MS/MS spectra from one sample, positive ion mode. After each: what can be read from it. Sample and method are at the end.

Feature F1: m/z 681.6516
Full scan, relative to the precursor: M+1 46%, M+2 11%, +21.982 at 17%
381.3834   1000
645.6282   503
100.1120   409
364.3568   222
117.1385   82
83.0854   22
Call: C42H85N2O4+; most likely C42H84N2O4 as [M+H]+. No structure assigned. Estimated probability 0.99. tR 1.0 min.
Candidates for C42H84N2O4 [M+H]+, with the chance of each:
- CCCCCCC(O)CCCCCCCCCCC(=O)NCCCCCCNC(=O)CCCCCCCCCCC(O)CCCCCC, p=30%
- other, p=70%
Fragment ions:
- m/z 100.1120 C6H14N+
- m/z 117.1385 C6H17N2+
- m/z 364.3568 C24H46NO+
- m/z 381.3834 C24H49N2O+
- m/z 645.6282 C42H81N2O2+ loss of 2 H2O

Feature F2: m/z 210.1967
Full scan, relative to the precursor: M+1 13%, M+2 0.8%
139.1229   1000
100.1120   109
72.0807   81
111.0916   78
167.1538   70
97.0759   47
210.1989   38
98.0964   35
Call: Ion formula C12H24N3+; adduct and structure open. Estimated probability 0.98. tR 1.4 min.
Fragment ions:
- m/z 72.0807 C4H10N+
- m/z 97.0759 C5H9N2+
- m/z 100.1120 C6H14N+
- m/z 111.0916 C6H11N2+ loss of C6H13N
- m/z 139.1229 C8H15N2+ loss of C4H9N
- m/z 167.1538 C10H19N2+ loss of C2H5N

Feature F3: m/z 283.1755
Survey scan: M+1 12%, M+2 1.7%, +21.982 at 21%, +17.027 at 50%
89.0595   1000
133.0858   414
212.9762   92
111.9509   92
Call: [M+H]+ of C12H26O7: Hexaethylene glycol, OCCOCCOCCOCCOCCOCCO. Likely class: Organooxygen compounds. Estimated probability 0.90. tR 1.6 min.
Candidates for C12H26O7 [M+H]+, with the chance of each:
- Hexaethylene glycol, OCCOCCOCCOCCOCCOCCO, p=90%
- other, p=10%
Fragment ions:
- m/z 89.0595 C4H9O2+ from *CCOCCO
- m/z 133.0858 C6H13O3+ from *CCOCCOCCO

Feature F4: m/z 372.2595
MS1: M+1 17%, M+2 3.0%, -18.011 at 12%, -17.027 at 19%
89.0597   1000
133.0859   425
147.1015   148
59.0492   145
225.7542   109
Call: C16H38NO8+; most likely C16H34O8 as [M+NH4]+. No structure assigned. Estimated probability 0.98. tR 1.6 min.
Candidates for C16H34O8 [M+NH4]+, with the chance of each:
- COCCOCCOCCOCCOCCOCCOCCOC, p=14%
- COCCOCCOCCOCCCOCCOCCOCCO (in silico), p=3%
- CC(O)COC(C)COCCOCCOCCOCCOCCO (in silico), p=3%
- other, p=80%
Fragment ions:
- m/z 59.0492 C3H7O+
- m/z 89.0597 C4H9O2+
- m/z 133.0859 C6H13O3+
- m/z 147.1015 C7H15O3+

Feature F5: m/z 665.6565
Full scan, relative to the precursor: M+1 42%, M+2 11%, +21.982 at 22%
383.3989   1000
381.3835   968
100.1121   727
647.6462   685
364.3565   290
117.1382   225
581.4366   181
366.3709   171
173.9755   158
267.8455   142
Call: C42H85N2O3+; most likely C42H84N2O3 as [M+H]+. No structure assigned. Likely class: Fatty Acyls. Estimated probability 0.98. tR 1.0 min.
Candidates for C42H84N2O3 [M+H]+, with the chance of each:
- CCCCCCCCCCCCCCCCCC(=O)NCCCCCCNC(=O)CCCCCCCCCCC(O)CCCCCC (in silico), p=18%
- CCCCCCCCCCCCCCCCCC(=O)NCCCCCCNC(=O)CC(O)CCCCCCCCCCCCCCC (in silico), p=3%
- other, p=79%
Fragment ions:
- m/z 100.1121 C6H14N+
- m/z 117.1382 C6H17N2+
- m/z 364.3565 C24H46NO+
- m/z 366.3709 C24H48NO+
- m/z 381.3835 C24H49N2O+
- m/z 383.3989 C24H51N2O+
- m/z 647.6462 C42H83N2O2+ loss of H2O

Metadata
Organism or sample type: Homo sapiens
Instrument: Thermo Q Exactive Orbitrap
Material: lung cancer cells
Strain: A549
Genotype: wild type
Time: 24 hours
Method: reversed phase C30, positive mode
This injection: treatment: 10pc FBS and [U-13C6] glucose
Study: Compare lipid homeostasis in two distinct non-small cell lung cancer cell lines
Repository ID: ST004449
